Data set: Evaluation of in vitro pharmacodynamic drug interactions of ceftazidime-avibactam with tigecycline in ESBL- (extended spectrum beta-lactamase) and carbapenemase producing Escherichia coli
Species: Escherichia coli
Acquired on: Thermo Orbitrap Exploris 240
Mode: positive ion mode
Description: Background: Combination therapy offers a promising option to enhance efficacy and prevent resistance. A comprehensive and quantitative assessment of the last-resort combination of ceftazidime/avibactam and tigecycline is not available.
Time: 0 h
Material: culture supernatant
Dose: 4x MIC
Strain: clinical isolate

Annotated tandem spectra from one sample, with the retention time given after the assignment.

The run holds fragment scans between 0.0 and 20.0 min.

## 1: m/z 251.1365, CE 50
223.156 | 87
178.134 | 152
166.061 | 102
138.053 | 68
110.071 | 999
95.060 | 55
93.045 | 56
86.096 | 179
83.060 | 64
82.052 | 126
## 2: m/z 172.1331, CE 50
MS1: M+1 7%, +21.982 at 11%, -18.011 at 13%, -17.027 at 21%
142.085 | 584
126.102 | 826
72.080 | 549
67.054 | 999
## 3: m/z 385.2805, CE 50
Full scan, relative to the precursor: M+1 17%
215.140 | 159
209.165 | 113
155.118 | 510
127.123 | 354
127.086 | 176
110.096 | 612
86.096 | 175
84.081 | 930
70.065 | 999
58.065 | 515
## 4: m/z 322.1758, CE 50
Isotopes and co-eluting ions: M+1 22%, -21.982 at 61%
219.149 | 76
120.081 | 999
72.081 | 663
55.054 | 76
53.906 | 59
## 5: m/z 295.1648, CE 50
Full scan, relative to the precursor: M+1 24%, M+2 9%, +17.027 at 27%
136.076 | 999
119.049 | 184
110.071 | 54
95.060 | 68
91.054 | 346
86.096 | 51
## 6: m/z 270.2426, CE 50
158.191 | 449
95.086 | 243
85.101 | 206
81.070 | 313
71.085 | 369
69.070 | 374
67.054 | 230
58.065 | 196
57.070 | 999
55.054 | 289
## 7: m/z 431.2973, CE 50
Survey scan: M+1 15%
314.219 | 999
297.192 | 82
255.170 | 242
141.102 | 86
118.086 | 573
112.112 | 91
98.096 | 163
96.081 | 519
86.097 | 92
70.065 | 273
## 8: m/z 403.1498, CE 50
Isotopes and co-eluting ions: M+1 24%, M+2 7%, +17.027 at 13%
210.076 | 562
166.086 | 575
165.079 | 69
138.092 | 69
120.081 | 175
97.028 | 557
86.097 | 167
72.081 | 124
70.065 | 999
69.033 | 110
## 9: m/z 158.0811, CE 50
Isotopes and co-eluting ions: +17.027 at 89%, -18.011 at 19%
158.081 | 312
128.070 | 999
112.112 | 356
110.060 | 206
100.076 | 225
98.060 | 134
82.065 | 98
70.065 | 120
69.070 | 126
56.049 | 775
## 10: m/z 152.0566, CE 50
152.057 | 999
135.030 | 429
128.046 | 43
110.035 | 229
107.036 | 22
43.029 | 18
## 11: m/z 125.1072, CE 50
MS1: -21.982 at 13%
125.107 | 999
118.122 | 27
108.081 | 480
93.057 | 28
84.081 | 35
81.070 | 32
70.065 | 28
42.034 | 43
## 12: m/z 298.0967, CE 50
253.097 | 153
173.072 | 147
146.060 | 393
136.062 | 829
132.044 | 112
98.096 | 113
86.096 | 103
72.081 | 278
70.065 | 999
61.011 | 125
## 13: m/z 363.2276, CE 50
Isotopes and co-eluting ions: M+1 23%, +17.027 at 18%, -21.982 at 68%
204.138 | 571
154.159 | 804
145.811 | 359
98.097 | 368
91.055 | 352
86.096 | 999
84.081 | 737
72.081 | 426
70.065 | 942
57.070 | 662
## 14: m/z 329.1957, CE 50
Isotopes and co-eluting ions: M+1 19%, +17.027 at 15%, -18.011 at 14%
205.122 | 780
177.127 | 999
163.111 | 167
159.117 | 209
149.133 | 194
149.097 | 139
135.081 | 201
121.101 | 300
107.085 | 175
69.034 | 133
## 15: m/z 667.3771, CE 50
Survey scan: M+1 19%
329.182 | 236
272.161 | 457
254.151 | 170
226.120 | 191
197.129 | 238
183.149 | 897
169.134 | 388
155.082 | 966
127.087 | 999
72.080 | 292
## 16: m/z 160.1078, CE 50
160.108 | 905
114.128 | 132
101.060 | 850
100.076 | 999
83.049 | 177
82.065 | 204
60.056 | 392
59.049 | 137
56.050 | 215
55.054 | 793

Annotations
1 (251.1365): The ion is C11H20N2NaO3+. Another ion of the same compound would help confirm this. It comes off at 4.24 min.
Annotated peaks: 138.053 C5H9NNaO2+ | 95.060 C5H7N2+ | 93.045 C5H5N2+ | 86.096 C5H12N+ | 83.060 C4H7N2+
2 (172.1331): The ion is C9H18NO2+. It comes off at 0.84 min.
Annotated peaks: 72.080 C4H10N+ | 67.054 C5H7+
3 (385.2805): Ion formula probably C19H37N4O4+. It comes off at 3.08 min.
Annotated peaks: 215.140 C10H19N2O3+ | 209.165 C12H21N2O+ | 155.118 C8H15N2O+ | 127.123 C7H15N2+ | 127.086 C6H11N2O+ | 110.096 C7H12N+ | 86.096 C5H12N+ | 84.081 C5H10N+ | 70.065 C4H8N+ | 58.065 C3H8N+
4 (322.1758): C16H24N3O4+; most likely C16H23N3O4 as [M+H]+. No structure assigned. It comes off at 5.61 min.
Ranked candidates for C16H23N3O4 [M+H]+: Val-Phe-Gly, CC(C)C(N)C(=O)NC(Cc1ccccc1)C(=O)NCC(=O)O 0.12 | other 0.88
Annotated peaks: 219.149 C13H19N2O+ | 120.081 C8H10N+ | 72.081 C4H10N+ | 55.054 C4H7+
5 (295.1648): [M+H]+ of C15H22N2O4. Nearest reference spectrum H-Tyr-Ile-OH, CCC(C)C(NC(=O)C(N)Cc1ccc(O)cc1)C(=O)O; the fit is partial, so an isomer is as likely. Alternative with the same formula: H-Tyr-Leu-OH (CC(C)CC(NC(=O)C(N)Cc1ccc(O)cc1)C(=O)O). It comes off at 3.26 min.
Annotated peaks: 136.076 C8H10NO+ | 119.049 C8H7O+ | 91.054 C7H7+ | 86.096 C5H12N+
6 (270.2426): The ion is C16H32NO2+. It comes off at 0.83 min.
Annotated peaks: 158.191 C10H24N+ | 95.086 C7H11+ | 85.101 C6H13+ | 81.070 C6H9+ | 71.085 C5H11+ | 69.070 C5H9+ | 67.054 C5H7+ | 58.065 C3H8N+ | 57.070 C4H9+ | 55.054 C4H7+
7 (431.2973): Formula only (level 4): C19H38N6O5, [M+H]+. It comes off at 5.84 min.
Annotated peaks: 314.219 C14H28N5O3+ | 297.192 C14H25N4O3+ | 255.170 C13H23N2O3+ | 141.102 C7H13N2O+ | 118.086 C5H12NO2+ | 112.112 C7H14N+ | 98.096 C6H12N+ | 96.081 C6H10N+ | 86.097 C5H12N+ | 70.065 C4H8N+
8 (403.1498): Ion formula probably C20H23N2O7+. Likely class: Carboxylic acids and derivatives. It comes off at 0.94 min.
Annotated peaks: 210.076 C10H12NO4+ | 166.086 C9H12NO2+ | 138.092 C8H12NO+ | 120.081 C8H10N+ | 97.028 C5H5O2+ | 86.097 C5H12N+ | 72.081 C4H10N+ | 70.065 C4H8N+ | 69.033 C4H5O+
9 (158.0811): The ion is C7H12NO3+. It comes off at 1.83 min.
Annotated peaks: 158.081 precursor | 128.070 C6H10NO2+ loss of CH2O | 110.060 C6H8NO+ loss of CH4O2 | 100.076 C5H10NO+ loss of C2H2O2 | 98.060 C5H8NO+ loss of C2H4O2 | 82.065 C5H8N+ loss of C2H4O3 | 70.065 C4H8N+ loss of C3H4O3 | 69.070 C5H9+ loss of C2H3NO3 | 56.049 C3H6N+
10 (152.0566): The ion is C5H6N5O+. Likely class: Imidazopyrimidines. It comes off at 4.83 min.
Annotated peaks: 152.057 precursor | 135.030 C5H3N4O+ loss of NH3 | 110.035 C4H4N3O+ loss of CH2N2 | 107.036 C4H3N4+ loss of CH3NO
11 (125.1072): The ion is C7H13N2+. It comes off at 1.79 min.
Annotated peaks: 125.107 precursor | 108.081 C7H10N+ loss of NH3 | 84.081 C5H10N+ loss of C2H3N | 81.070 C6H9+ loss of CH4N2 | 70.065 C4H8N+ loss of C3H5N | 42.034 C2H4N+ loss of C5H9N
12 (298.0967): 5'-methylthioadenosine, CSCC1OC(n2cnc3c(N)ncnc32)C(O)C1O; C11H15N5O3S, [M+H]+. No standard was run. Likely class: 5'-deoxyribonucleosides. It comes off at 1.72 min.
Ranked candidates for C11H15N5O3S [M+H]+: 5'-methylthioadenosine, CSCC1OC(n2cnc3c(N)ncnc32)C(O)C1O 0.93 | other 0.07
Annotated peaks: 173.072 C10H9N2O+ | 146.060 C9H8NO+ | 136.062 C5H6N5+ protonated adenine | 132.044 C8H6NO+ | 98.096 C6H12N+ | 86.096 C5H12N+ | 72.081 C4H10N+ | 70.065 C4H8N+ | 61.011 C2H5S+
13 (363.2276): Ion formula probably C20H31N2O4+. It comes off at 0.84 min.
Annotated peaks: 204.138 C13H18NO+ | 154.159 C10H20N+ | 98.097 C6H12N+ | 91.055 C7H7+ | 86.096 C5H12N+ | 84.081 C5H10N+ | 72.081 C4H10N+ | 70.065 C4H8N+ | 57.070 C4H9+
14 (329.1957): C17H29O6+; most likely C17H28O6 as [M+H]+. No structure assigned. It comes off at 0.75 min.
Annotated peaks: 177.127 C12H17O+ | 163.111 C11H15O+ | 159.117 C12H15+ | 149.133 C11H17+ | 149.097 C10H13O+ | 135.081 C9H11O+ | 121.101 C9H13+ | 107.085 C8H11+ | 69.034 C4H5O+
15 (667.3771): The ion is C30H51N8O9+. It comes off at 6.12 min.
Annotated peaks: 329.182 C14H25N4O5+ | 254.151 C14H22O4+• | 226.120 C12H18O4+• | 197.129 C10H17N2O2+ | 183.149 C10H19N2O+ | 169.134 C9H17N2O+ | 155.082 C7H11N2O2+ | 127.087 C6H11N2O+ | 72.080 C4H10N+
16 (160.1078): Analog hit: 4-guanidinobutanoic acid | NC(N)=NCCCC(=O)O | [M+H]+ | delta +14.0157 | +CH2. Formula C6H13N3O2, [M+H]+. The scaffold is a hypothesis. It comes off at 5.06 min.
Annotated peaks: 160.108 precursor | 101.060 C5H9O2+ loss of CH5N3 | 100.076 C5H10NO+ loss of CH4N2O | 83.049 C5H7O+ loss of CH7N3O | 82.065 C5H8N+ loss of CH6N2O2 | 59.049 C3H7O+ | 56.050 C3H6N+ | 55.054 C4H7+
